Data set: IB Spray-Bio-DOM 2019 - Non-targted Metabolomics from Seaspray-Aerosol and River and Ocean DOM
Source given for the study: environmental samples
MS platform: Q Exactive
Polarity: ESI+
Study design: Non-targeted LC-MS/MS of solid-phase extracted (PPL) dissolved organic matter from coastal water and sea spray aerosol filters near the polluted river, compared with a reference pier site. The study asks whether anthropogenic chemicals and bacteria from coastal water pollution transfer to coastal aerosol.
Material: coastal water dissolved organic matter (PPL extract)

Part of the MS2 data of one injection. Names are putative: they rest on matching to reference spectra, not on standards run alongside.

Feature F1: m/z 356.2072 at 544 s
95.0856;7 C7H11+
117.0548;71 C5H9O3+
137.0963;9 C9H13O+
149.0965;8 C10H13O+
177.0549;25 C10H9O3+
205.1227;27 C13H17O2+
261.1491;8 C16H21O3+ (loss of C2H9NO3)
265.1439;35 C15H21O4+ (loss of C3H9NO2)
321.1707;100 C18H25O5+ (loss of H2O + NH3)
321.2049;7
Call: Ion C18H30NO6+, likely [M+NH4]+ of C18H26O6; structure open.

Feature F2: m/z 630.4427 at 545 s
103.0755;12 C5H11O2+
115.0757;3
117.0912;13 C6H13O2+
131.0705;100 C6H11O3+
175.1332;5 C9H19O3+
189.1125;5 C9H17O4+
Call: Ion C30H64NO12+, likely [M+NH4]+ of C30H60O12; structure open.
Chance of each structure for C30H60O12 [M+NH4]+: CC(O)COC(C)COC(C)COC(C)COC(C)COC(C)COC(C)COC(C)COC(C)COC(C)C(=O)O (in silico): 0.09; CC(O)COC(C)COC(C)COC(C)COC(C)COC(C)COC(C)COC(C)COC(C)COCCC(=O)O: 0.06; not listed: 0.85

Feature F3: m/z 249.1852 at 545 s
133.1013;9 C10H13+
147.1169;9 C11H15+
161.0962;38 C11H13O+ (loss of C5H12O)
175.1118;8 C12H15O+ (loss of C4H10O)
189.1275;9 C13H17O+ (loss of C3H8O)
189.1638;8 C14H21+ (loss of C2H4O2)
191.1431;9 C13H19O+ (loss of C3H6O)
213.1639;6 C16H21+ (loss of 2 H2O)
231.1746;100 C16H23O+ (loss of H2O)
249.1852;56 C16H25O2+ (precursor)
Call: Ion C16H25O2+, likely [M+H]+ of C16H24O2; structure open.
Chance of each structure for C16H24O2 [M+H]+: CC1=C2CC3CC(CO)C(C)C2(CC1=O)C3(C)C: 0.13; CCCC1CCC2=C(CCC3(C)C2=CCC3O)O1: 0.08; CC1(C)CCCC2(C)C1=CC(=O)C1(C)OCCC21: 0.04; not listed: 0.75

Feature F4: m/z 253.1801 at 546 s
81.0701;47 C6H9+
95.0856;35 C7H11+
109.1013;60 C8H13+
119.0857;64 C9H11+
121.1013;100 C9H13+
127.0755;51 C7H11O2+
133.1013;38 C10H13+
175.1483;49 C13H19+ (loss of C2H6O3)
217.1591;35 C15H21O+ (loss of 2 H2O)
235.1696;59 C15H23O2+ (loss of H2O)
Call: Ion C15H25O3+, likely [M+H]+ of C15H24O3; structure open.

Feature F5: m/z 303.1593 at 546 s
161.0963;7 C11H13O+
189.0912;6 C12H13O2+
199.1119;13 C14H15O+
225.1280;9 C16H17O+ (loss of C2H6O3)
240.1510;11 C17H20O+•
243.1389;6 C16H19O2+ (loss of C2H4O2)
257.1537;14 C17H21O2+ (loss of CH2O2)
271.1745;10
285.1490;77 C18H21O3+ (loss of H2O)
303.1598;100 C18H23O4+ (precursor)
Call: Ion formula C18H23O4+; adduct and structure open.

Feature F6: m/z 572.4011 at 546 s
87.0443;13 C4H7O2+
89.0599;20 C4H9O2+
97.1015;8 C7H13+
117.0548;33 C5H9O3+
117.0912;24 C6H13O2+
125.0964;8 C8H13O+
129.0912;17 C7H13O2+
131.0705;79 C6H11O3+
133.0861;12 C6H13O3+
145.0862;100 C7H13O3+
Call: Ion C27H58NO11+, likely [M+NH4]+ of C27H54O11; structure open.

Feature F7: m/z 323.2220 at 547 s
81.0701;100 C6H9+
93.0700;35 C7H9+
95.0857;54 C7H11+
107.0857;45 C8H11+
109.0650;66 C7H9O+
109.1015;40 C8H13+
119.0857;37 C9H11+
121.1013;37 C9H13+
123.1171;38 C9H15+
273.1854;36 C18H25O2+ (loss of CH6O2)
Call: Ion formula C19H31O4+; adduct and structure open.

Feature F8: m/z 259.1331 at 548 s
157.1016;16 C12H13+
171.1168;13 C13H15+ (loss of C3H4O3)
181.1013;14 C14H13+ (loss of C2H6O3)
185.0972;13 C13H13O+ (loss of C3H6O2)
199.1123;34 C14H15O+ (loss of C2H4O2)
199.1487;11
213.1283;12 C15H17O+ (loss of CH2O2)
227.1076;13 C15H15O2+ (loss of CH4O)
241.1229;23 C16H17O2+ (loss of H2O)
259.1335;100 C16H19O3+ (precursor)
Call: Ion formula C16H19O3+; adduct and structure open.

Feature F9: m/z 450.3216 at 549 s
76.0396;16 C2H6NO2+
135.1169;10 C10H15+
147.1170;10 C11H15+
158.0814;11 C7H12NO3+
161.1329;10 C12H17+
211.1487;10 C16H19+
215.1801;12 C16H23+
321.2585;26 C24H33+
339.2689;39 C24H35O+
414.3010;100 C26H40NO3+ (loss of 2 H2O)
Call: Glycoursodeoxycholic acid, CC(CCC(=O)NCC(=O)O)C1CCC2C3C(O)CC4CC(O)CCC4(C)C3CCC12C or a close isomer (C26H43NO5, [M+H]+). Class: Steroids and steroid derivatives.
Chance of each structure for C26H43NO5 [M+H]+: glycodeoxycholic acid, CC(CCC(=O)NCC(=O)O)C1CCC2C3CCC4CC(O)CCC4(C)C3CC(O)C12C: 0.30; Glycoursodeoxycholic acid, CC(CCC(=O)NCC(=O)O)C1CCC2C3C(O)CC4CC(O)CCC4(C)C3CCC12C: 0.11; not listed: 0.59

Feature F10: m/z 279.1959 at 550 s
95.0857;23 C7H11+
145.1014;35 C11H13+
159.1171;43 C12H15+
173.1328;21 C13H17+
201.1277;21 C14H17O+ (loss of C3H10O2)
201.1640;31 C15H21+ (loss of C2H6O3)
219.1385;34 C14H19O2+ (loss of C3H8O)
247.1333;22
247.1699;100 C16H23O2+ (loss of CH4O)
279.1958;26 C17H27O3+ (precursor)
Call: Ion formula C17H27O3+; adduct and structure open.

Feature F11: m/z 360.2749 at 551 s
81.0702;35 C6H9+
88.0759;53 C4H10NO+
91.0544;22 C7H7+
95.0857;22 C7H11+
106.0865;100 C4H12NO2+
109.0650;26 C7H9O+
147.1171;31 C11H15+
275.2010;54 C18H27O2+ (loss of CH11NO3)
307.2272;71 C19H31O3+ (loss of 2 H2O + NH3)
342.2643;32 C19H36NO4+ (loss of H2O)
Call: Ion C19H38NO5+, likely [M+H]+ of C19H37NO5; structure open.

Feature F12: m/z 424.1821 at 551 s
81.0702;13 C6H9+
87.0443;8 C4H7O2+
89.0235;50 C3H5O3+
99.0807;20 C6H11O+
115.0756;18 C6H11O2+
117.0912;10 C6H13O2+
129.0549;100 C6H9O3+
157.1227;52 C9H17O2+
173.0813;10 C8H13O4+
283.2278;7
Call: Ion C17H30NO11+, likely [M+NH4]+ of C17H26O11; structure open. Class: Carboxylic acids and derivatives.
Chance of each structure for C17H26O11 [M+NH4]+: C=CCOC(=O)OCCOCCOC(=O)OCCOCCOC(=O)OCC=C (in silico): 0.14; not listed: 0.86

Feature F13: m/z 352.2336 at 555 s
77.0059;16
87.0807;5 C5H11O+
97.0650;7 C6H9O+
107.0704;7 C4H11O3+
129.0912;100 C7H13O2+
131.0705;42 C6H11O3+
185.1539;15 C11H21O2+
Call: Ion C16H34NO7+, likely [M+NH4]+ of C16H30O7; structure open.

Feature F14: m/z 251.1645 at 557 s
98.9843;30
173.1328;27 C13H17+ (loss of C2H6O3)
177.1277;17 C12H17O+ (loss of C3H6O2)
191.1069;19 C12H15O2+ (loss of C3H8O)
191.1433;25 C13H19O+ (loss of C2H4O2)
201.1277;18 C14H17O+ (loss of CH6O2)
209.1175;100 C12H17O3+ (loss of C3H6)
219.1383;33 C14H19O2+ (loss of CH4O)
233.1542;19 C15H21O2+ (loss of H2O)
251.1648;34 C15H23O3+ (precursor)
Call: Ion C15H23O3+, likely [M+H]+ of C15H22O3; structure open.

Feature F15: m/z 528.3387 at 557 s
87.0443;19 C4H7O2+
89.0599;6 C4H9O2+
117.0548;10 C5H9O3+
117.0912;5 C6H13O2+
131.0705;13 C6H11O3+
133.0862;4 C6H13O3+
145.0862;100 C7H13O3+
203.1280;4
Call: Ion C24H50NO11+, likely [M+NH4]+ of C24H46O11; structure open.
Chance of each structure for C24H46O11 [M+NH4]+: C=CCOCCOCCOCCOCCOCCOCCOCCOCCOCCC(=O)OCC: 0.13; CCOC(=O)CCOCCOCCOCCOCCOCCOCCOCCOC1CCCCO1: 0.12; not listed: 0.75

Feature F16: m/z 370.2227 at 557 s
95.0857;6 C7H11+
97.1014;19 C7H13+
107.0857;6 C8H11+
117.0548;67 C5H9O3+
143.1069;45 C8H15O2+
191.1069;9 C12H15O2+
251.1283;6 C14H19O4+
257.1543;9 C17H21O2+
275.1648;71 C17H23O3+ (loss of C2H9NO3)
335.1861;100 C19H27O5+ (loss of H2O + NH3)
Call: Ion C19H32NO6+, likely [M+NH4]+ of C19H28O6; structure open.

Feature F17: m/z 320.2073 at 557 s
133.1014;11 C10H13+
147.0807;10 C10H11O+
161.0964;46 C11H13O+
171.0807;9 C12H11O+
179.1069;23
189.0913;100 C12H13O2+
207.1020;22 C12H15O3+
221.1177;63 C13H17O3+ (loss of C2H13NO3)
239.1281;20 C13H19O4+ (loss of C2H11NO2)
289.1671;58
Call: Ion C15H30NO6+, likely [M+NH4]+ of C15H26O6; structure open.

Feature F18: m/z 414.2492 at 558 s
95.0858;17 C7H11+
97.1014;31 C7H13+
107.0857;16 C8H11+
117.0548;97 C5H9O3+
121.0651;14 C8H9O+
143.1069;45 C8H15O2+
273.1853;15 C18H25O2+
301.1802;14 C19H25O3+
319.1910;87 C19H27O4+ (loss of C2H9NO3)
379.2119;100 C21H31O6+ (loss of H2O + NH3)
Call: Ion C21H36NO7+, likely [M+NH4]+ of C21H32O7; structure open.

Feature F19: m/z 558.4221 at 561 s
89.0600;84 C4H9O2+
101.0600;18 C5H9O2+
103.0756;91 C5H11O2+
115.1120;30 C7H15O+
117.0550;18 C5H9O3+
131.1070;19 C7H15O2+
133.0861;20 C6H13O3+
145.1225;22 C8H17O2+
147.1020;18 C7H15O3+
159.1383;100 C9H19O2+
Call: Ion C27H60NO10+, likely [M+NH4]+ of C27H56O10; structure open.
Chance of each structure for C27H56O10 [M+NH4]+: CCCCCOCCOCCOCCOCCOCCOCCOCCOCCOCCOCCCC: 0.11; not listed: 0.89

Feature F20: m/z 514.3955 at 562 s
89.0599;62 C4H9O2+
101.0599;17 C5H9O2+
101.0963;27 C6H13O+
103.0756;91 C5H11O2+
115.1120;26 C7H15O+
117.0549;20 C5H9O3+
131.1070;20 C7H15O2+
145.1226;25 C8H17O2+
147.1018;18 C7H15O3+
159.1383;100 C9H19O2+
Call: Ion C25H56NO9+, likely [M+NH4]+ of C25H52O9; structure open. Class: Organooxygen compounds.

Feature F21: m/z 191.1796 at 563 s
83.0858;18 C6H11+
93.0700;11 C7H9+ (loss of C7H14)
107.0857;25 C8H11+ (loss of C6H12)
119.0857;12 C9H11+ (loss of C5H12)
121.1013;31 C9H13+ (loss of C5H10)
131.0857;7
133.1013;6 C10H13+ (loss of C4H10)
135.1170;100 C10H15+ (loss of C4H8)
149.1327;12 C11H17+ (loss of C3H6)
191.1795;31 C14H23+ (precursor)
Call: Ion formula C14H23+; adduct and structure open.

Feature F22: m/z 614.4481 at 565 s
87.0443;6 C4H7O2+
97.0650;22 C6H9O+
99.0806;5 C6H11O+
115.0756;100 C6H11O2+
117.0548;21 C5H9O3+
117.0912;25 C6H13O2+
131.0705;10 C6H11O3+
173.1177;5 C9H17O3+
175.1334;9 C9H19O3+
233.1753;4 C12H25O4+
Call: Ion C30H64NO11+, likely [M+NH4]+ of C30H60O11; structure open. Class: Organooxygen compounds.
Chance of each structure for C30H60O11 [M+NH4]+: CC(O)COC(C)COC(C)COC(C)COC(C)COC(C)COC(C)COC(C)COC(C)COCC1CO1 (in silico): 0.14; CC(CO)OCC(C)OCC(C)OCC(C)OCC(C)OCC(C)OCC(C)OCC(C)OCC(C)OCC1CO1 (in silico): 0.03; not listed: 0.83

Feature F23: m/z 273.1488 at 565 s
107.0856;3
135.0806;9 C9H11O+
157.1014;12 C12H13+
213.1279;5 C15H17O+ (loss of C2H4O2)
227.1436;13 C16H19O+ (loss of CH2O2)
240.1147;3
255.1383;100 C17H19O2+ (loss of H2O)
273.1491;77 C17H21O3+ (precursor)
Call: Ion formula C17H21O3+; adduct and structure open.

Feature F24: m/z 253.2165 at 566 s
81.0701;68 C6H9+
83.0857;87 C6H11+
95.0856;100 C7H11+
109.1013;61 C8H13+
119.0857;66 C9H11+
133.1013;76 C10H13+
147.1170;67
161.1327;97
179.1432;81 C12H19O+ (loss of C4H10O)
217.1954;63 C16H25+ (loss of 2 H2O)
Call: Ion formula C16H29O2+; adduct and structure open.

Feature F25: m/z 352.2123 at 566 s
77.0045;8
100.0743;16
161.0963;15 C11H13O+
189.0912;15 C12H13O2+
260.1649;100 C16H22NO2+ (loss of C3H8O3)
276.1600;14 C16H22NO3+ (loss of C3H8O2)
288.1599;42 C17H22NO3+ (loss of C2H8O2)
292.1912;41 C17H26NO3+ (loss of C2H4O2)
320.1862;76 C18H26NO4+ (loss of CH4O)
352.2148;15 C19H30NO5+ (precursor)
Call: Ion C19H30NO5+, likely [M+H]+ of C19H29NO5; structure open.

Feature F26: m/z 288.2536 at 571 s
88.0758;100 C4H10NO+
106.0863;21 C4H12NO2+
227.2007;55 C14H27O2+ (loss of C2H7NO)
288.2535;32 C16H34NO3+ (precursor)
Call: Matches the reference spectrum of Lauryl diethanolamide. Formula C16H33NO3, ion [M+H]+, structure C(CCCCCC)CCCCC(=O)N(CCO)CCO. The spectrum does not place double bonds or branches.

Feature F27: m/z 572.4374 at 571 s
89.0598;5 C4H9O2+
99.0805;6 C6H11O+
115.0755;15 C6H11O2+
117.0912;100 C6H13O2+
131.0705;16 C6H11O3+
131.1069;6 C7H15O2+
145.0862;9 C7H13O3+
175.1333;38 C9H19O3+
200.2377;22 C13H30N+
233.1748;11 C12H25O4+
Call: Ion formula C28H62NO10+; adduct and structure open.

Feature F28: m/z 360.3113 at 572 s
88.0759;42 C4H10NO+
95.0857;6 C7H11+
106.0864;100 C4H12NO2+
215.1436;7
233.1541;8
243.1388;6
261.1493;8
281.2480;10 C18H33O2+ (loss of C2H9NO2)
293.1754;9
342.3010;38 C20H40NO3+ (loss of H2O)
Call: Ion C20H42NO4+, likely [M+H]+ of C20H41NO4; structure open. Class: Fatty Acyls.
Chance of each structure for C20H41NO4 [M+H]+: 16-hydroxy-N,N-bis(2-hydroxyethyl)hexadecanamide, O=C(CCCCCCCCCCCCCCCO)N(CCO)CCO: 0.51; not listed: 0.49

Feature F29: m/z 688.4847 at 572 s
103.0755;14 C5H11O2+
115.0755;3
117.0549;3
117.0912;14 C6H13O2+
131.0705;100 C6H11O3+
175.1332;5 C9H19O3+
189.1125;7 C9H17O4+
200.2375;3
Call: Ion C33H70NO13+, likely [M+NH4]+ of C33H66O13; structure open.
Chance of each structure for C33H66O13 [M+NH4]+: CC(O)COC(C)COC(C)COC(C)COC(C)COC(C)COC(C)COC(C)COC(C)COC(C)COC(C)C(=O)O (in silico): 0.12; CC(O)COC(C)COC(C)COC(C)COC(C)COC(C)COC(C)COC(C)COC(C)COC(C)COCCC(=O)O: 0.06; not listed: 0.82

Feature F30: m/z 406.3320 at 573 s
81.0702;35 C6H9+
95.0856;32 C7H11+
107.0857;30 C8H11+
109.1014;28 C8H13+
133.1014;25 C10H13+
135.0807;36
135.1169;24 C10H15+
147.1171;24 C11H15+
371.2950;69 C25H39O2+ (loss of H2O + NH3)
388.3224;100 C25H42NO2+ (loss of H2O)
Call: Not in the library, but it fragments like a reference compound (CC(CCC(=O)O)C1CCC2C3C(O)CC4CC(NN)CCC4(C)C3CCC12C) offset by -0.9952 = +CH -N. Ion C25H44NO3+, neutral C25H43NO3. The link is tentative.
